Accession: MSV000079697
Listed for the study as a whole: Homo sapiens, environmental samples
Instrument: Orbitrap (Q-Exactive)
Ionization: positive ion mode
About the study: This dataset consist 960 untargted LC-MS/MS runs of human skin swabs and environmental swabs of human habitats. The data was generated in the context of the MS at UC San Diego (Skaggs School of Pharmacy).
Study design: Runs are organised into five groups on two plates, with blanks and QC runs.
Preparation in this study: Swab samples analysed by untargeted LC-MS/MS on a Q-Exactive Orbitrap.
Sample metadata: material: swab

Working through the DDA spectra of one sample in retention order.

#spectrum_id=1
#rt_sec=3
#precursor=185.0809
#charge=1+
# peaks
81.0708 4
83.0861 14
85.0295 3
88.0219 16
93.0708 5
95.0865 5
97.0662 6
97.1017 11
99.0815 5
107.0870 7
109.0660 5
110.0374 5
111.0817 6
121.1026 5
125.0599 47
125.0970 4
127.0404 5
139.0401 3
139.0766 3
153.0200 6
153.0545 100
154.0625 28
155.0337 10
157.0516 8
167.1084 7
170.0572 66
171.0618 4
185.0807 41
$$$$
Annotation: Main product ions: 155.0337 C7H7O4+, 153.0545 C8H9O3+, 125.0599 C7H9O2+, 99.0815 C6H11O+, 97.1017 C7H13+, 83.0861 C6H11+. Likely formula C9H12O4 ([M+H]+, ion C9H13O4+). Likely class: Phenols.

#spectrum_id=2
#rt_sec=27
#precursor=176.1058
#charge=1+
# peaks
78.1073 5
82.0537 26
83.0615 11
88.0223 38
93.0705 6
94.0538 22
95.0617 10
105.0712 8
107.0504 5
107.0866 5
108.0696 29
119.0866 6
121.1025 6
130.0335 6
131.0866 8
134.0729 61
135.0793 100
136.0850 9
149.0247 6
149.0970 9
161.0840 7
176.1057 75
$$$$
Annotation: Unassigned.

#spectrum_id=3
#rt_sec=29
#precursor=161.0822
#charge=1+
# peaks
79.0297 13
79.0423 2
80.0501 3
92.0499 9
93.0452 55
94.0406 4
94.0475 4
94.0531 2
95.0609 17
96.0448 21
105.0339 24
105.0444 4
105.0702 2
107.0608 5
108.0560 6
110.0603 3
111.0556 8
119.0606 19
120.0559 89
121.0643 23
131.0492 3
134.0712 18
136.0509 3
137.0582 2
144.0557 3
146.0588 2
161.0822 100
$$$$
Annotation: Peaks explained: 134.0712 C7H8N3+, 120.0559 C6H6N3+, 119.0606 C7H7N2+, 93.0452 C5H5N2+. Composition C8H9N4+; not identified further.

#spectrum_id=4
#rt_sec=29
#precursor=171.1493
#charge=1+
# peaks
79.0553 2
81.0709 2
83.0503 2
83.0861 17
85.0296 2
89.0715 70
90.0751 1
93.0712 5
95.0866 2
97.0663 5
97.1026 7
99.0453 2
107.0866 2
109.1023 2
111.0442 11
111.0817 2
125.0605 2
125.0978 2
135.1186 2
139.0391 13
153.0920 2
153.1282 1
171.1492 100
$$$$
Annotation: Peaks explained: 89.0715 C3H9N2O+, 83.0861 C6H11+. Likely formula C9H18N2O ([M+H]+, ion C9H19N2O+).
Possible structures for C9H18N2O [M+H]+ (probability): 3-Cyclohexyl-1,1-dimethylurea, CN(C)C(=O)NC1CCCCC1 (0.13) | 1-Cyclohexyl-3-ethylurea, CCNC(=O)NC1CCCCC1 (0.05) | none of these (0.82)

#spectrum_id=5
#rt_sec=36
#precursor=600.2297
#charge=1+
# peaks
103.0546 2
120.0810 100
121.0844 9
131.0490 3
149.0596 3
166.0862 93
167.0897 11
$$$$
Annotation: No annotation.

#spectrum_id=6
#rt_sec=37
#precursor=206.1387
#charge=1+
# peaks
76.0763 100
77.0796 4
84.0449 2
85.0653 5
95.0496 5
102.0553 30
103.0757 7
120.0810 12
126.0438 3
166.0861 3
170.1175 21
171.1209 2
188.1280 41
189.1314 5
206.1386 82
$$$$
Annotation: Losses: H2O (water) to 188.1280. Neutral formula C9H19NO4 ([M+H]+); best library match Dexpanthenol, SMILES CC(C)(CO)C(O)C(=O)NCCCO. (Lipids and lipid-like molecules / Fatty Acyls)

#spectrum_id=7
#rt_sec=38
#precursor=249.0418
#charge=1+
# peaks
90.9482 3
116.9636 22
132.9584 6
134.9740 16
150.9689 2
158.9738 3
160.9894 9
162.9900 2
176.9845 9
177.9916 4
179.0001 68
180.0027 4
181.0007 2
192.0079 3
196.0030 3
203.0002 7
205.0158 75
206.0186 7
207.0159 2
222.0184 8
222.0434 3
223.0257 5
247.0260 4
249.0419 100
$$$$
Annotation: Unknown.

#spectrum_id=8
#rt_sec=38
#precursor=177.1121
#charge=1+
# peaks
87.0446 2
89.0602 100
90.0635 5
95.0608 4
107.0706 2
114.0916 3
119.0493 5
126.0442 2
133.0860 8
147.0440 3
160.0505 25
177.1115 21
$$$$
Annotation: Composition C8H17O4+; not identified further.

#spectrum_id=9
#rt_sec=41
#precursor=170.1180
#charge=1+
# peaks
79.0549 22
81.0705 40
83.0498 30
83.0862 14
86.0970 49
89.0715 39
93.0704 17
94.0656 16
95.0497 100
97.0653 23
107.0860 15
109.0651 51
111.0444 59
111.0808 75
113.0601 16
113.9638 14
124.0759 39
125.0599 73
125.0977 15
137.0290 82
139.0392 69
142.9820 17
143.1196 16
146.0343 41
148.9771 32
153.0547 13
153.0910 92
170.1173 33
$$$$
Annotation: Main product ions: 153.0910 C9H13O2+, 125.0599 C7H9O2+, 111.0808 C7H11O+, 111.0444 C6H7O2+, 109.0651 C7H9O+, 95.0497 C6H7O+. Composition C9H16NO2+; not identified further. Possibly formed in the source.

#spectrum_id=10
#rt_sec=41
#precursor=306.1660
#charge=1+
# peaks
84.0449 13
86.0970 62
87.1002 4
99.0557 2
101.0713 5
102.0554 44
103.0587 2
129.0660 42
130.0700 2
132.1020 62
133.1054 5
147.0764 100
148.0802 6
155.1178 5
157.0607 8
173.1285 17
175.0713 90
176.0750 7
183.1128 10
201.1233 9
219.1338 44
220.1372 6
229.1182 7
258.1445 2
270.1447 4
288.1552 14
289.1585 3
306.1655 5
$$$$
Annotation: Fragment formulas: 175.0713 C6H11N2O4+, 147.0764 C5H11N2O3+, 132.1020 C6H14NO2+. Likely formula C12H23N3O6 ([M+H]+, ion C12H24N3O6+). Likely class: Polypeptides.
Possible structures for C12H23N3O6 [M+H]+ (probability): Ser-Ser-Leu, CC(C)CC(NC(=O)C(CO)NC(=O)C(N)CO)C(=O)O (0.49) | Ser-Ser-Ile, CCC(C)C(NC(=O)C(CO)NC(=O)C(N)CO)C(=O)O (0.10) | none of these (0.41)

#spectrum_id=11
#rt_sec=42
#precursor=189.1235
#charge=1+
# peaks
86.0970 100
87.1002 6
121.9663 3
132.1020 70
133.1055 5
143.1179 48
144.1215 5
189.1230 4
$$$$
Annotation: Fragments: 132.1020 C6H14NO2+, 86.0970 C5H12N+. Composition C8H17N2O3+; not identified further. Likely class: Carboxylic acids and derivatives.

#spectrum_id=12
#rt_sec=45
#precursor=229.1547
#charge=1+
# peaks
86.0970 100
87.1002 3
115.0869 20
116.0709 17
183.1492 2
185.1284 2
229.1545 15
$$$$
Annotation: Assigned ions: 116.0709 C5H10NO2+, 115.0869 C5H11N2O+, 86.0970 C5H12N+. Likely formula C11H20N2O3 ([M+H]+, ion C11H21N2O3+). Likely class: Carboxylic acids and derivatives.
Possible structures for C11H20N2O3 [M+H]+ (probability): Leucylproline, CC(C)CC(N)C(=O)N1CCCC1C(=O)O (0.09) | H-Ile-Pro-OH, CCC(C)C(N)C(=O)N1CCCC1C(=O)O (0.03) | none of these (0.88)

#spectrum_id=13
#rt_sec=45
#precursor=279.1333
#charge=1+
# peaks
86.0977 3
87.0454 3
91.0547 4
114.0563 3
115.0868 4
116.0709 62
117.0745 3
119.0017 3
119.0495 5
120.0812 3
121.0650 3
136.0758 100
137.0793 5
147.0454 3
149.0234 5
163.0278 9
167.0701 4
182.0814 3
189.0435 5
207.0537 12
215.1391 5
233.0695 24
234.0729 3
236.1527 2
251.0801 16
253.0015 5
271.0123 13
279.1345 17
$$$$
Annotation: Marker ions: 136.0758 tyrosine immonium. Formula C14H18N2O4, ion [M+H]+. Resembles tyrosyl-proline (NC(Cc1ccc(O)cc1)C(=O)N1CCCC1C(=O)O) but not peak for peak; possibly an isomer. Compound class: Organic acids and derivatives > Carboxylic acids and derivatives.

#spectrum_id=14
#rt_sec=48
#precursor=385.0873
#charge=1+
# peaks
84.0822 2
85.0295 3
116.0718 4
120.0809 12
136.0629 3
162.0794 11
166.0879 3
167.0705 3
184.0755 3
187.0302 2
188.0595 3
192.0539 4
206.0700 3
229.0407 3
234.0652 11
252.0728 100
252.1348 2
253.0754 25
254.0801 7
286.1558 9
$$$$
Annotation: Unknown.

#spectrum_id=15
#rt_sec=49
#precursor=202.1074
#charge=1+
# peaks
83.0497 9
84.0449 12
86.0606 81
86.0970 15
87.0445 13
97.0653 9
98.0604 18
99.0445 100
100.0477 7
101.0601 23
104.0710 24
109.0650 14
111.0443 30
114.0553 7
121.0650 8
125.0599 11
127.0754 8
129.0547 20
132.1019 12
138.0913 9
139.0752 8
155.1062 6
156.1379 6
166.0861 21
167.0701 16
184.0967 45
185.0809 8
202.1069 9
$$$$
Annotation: Composition C9H16NO4+; not identified further.

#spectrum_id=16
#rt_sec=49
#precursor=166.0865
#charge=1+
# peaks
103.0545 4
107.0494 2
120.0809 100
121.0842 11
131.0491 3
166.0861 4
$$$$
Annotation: Composition C9H12NO2+; not identified further. Likely class: Carboxylic acids and derivatives.

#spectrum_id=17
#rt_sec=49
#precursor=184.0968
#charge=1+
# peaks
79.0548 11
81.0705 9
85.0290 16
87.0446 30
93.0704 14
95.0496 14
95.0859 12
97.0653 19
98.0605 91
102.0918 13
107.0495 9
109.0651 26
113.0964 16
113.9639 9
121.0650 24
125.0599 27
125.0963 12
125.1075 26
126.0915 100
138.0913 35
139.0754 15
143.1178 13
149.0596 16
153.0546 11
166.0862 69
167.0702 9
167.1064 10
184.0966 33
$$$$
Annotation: Peaks explained: 166.0862 C9H12NO2+, 138.0913 C8H12NO+, 126.0915 C7H12NO+, 125.0599 C7H9O2+, 98.0605 C5H8NO+, 87.0446 C4H7O2+. Composition C9H14NO3+; not identified further. May be an in-source fragment of 15.

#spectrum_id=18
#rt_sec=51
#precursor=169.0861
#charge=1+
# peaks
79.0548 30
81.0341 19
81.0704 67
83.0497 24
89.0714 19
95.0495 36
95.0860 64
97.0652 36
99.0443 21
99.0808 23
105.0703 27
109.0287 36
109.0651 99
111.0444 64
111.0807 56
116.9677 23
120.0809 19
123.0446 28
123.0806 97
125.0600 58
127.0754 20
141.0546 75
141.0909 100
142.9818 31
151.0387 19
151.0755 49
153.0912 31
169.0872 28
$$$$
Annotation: Fragment formulas: 141.0909 C8H13O2+, 141.0546 C7H9O3+, 123.0806 C8H11O+, 109.0651 C7H9O+. Formula only (level 4): ion C9H13O3+; adduct uncertain.

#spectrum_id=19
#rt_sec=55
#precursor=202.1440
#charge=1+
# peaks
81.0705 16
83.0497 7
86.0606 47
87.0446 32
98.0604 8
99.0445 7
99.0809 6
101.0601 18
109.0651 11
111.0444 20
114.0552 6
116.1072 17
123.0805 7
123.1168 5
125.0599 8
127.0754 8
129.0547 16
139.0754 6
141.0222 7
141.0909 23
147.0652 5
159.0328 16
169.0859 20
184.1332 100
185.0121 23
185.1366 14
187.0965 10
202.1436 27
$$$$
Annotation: Fragment formulas: 184.1332 C10H18NO2+, 87.0446 C4H7O2+, 86.0606 C4H8NO+. Likely formula C10H19NO3 ([M+H]+, ion C10H20NO3+).

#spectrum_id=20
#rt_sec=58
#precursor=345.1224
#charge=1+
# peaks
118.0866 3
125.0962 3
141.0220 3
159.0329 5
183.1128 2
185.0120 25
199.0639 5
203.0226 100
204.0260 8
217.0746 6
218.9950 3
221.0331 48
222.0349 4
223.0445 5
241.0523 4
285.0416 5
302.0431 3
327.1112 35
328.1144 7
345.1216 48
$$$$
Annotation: No annotation.

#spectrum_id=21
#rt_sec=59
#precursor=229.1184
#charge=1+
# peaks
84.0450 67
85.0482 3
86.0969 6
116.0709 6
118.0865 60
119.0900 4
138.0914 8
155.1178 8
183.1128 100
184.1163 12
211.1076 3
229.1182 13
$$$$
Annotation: Neutral losses: CH2O2 (formic acid (or H2O + CO)) to 183.1128. C10H16N2O4, [M+H]+: Pyroglutamylvaline or an isomer (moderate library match). CC(C)C(NC(=O)C1CCC(=O)N1)C(=O)O. (Carboxylic acids and derivatives)

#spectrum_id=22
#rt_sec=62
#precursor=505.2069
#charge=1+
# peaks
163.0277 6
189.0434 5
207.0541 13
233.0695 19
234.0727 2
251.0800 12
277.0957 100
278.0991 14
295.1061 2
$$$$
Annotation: No annotation.
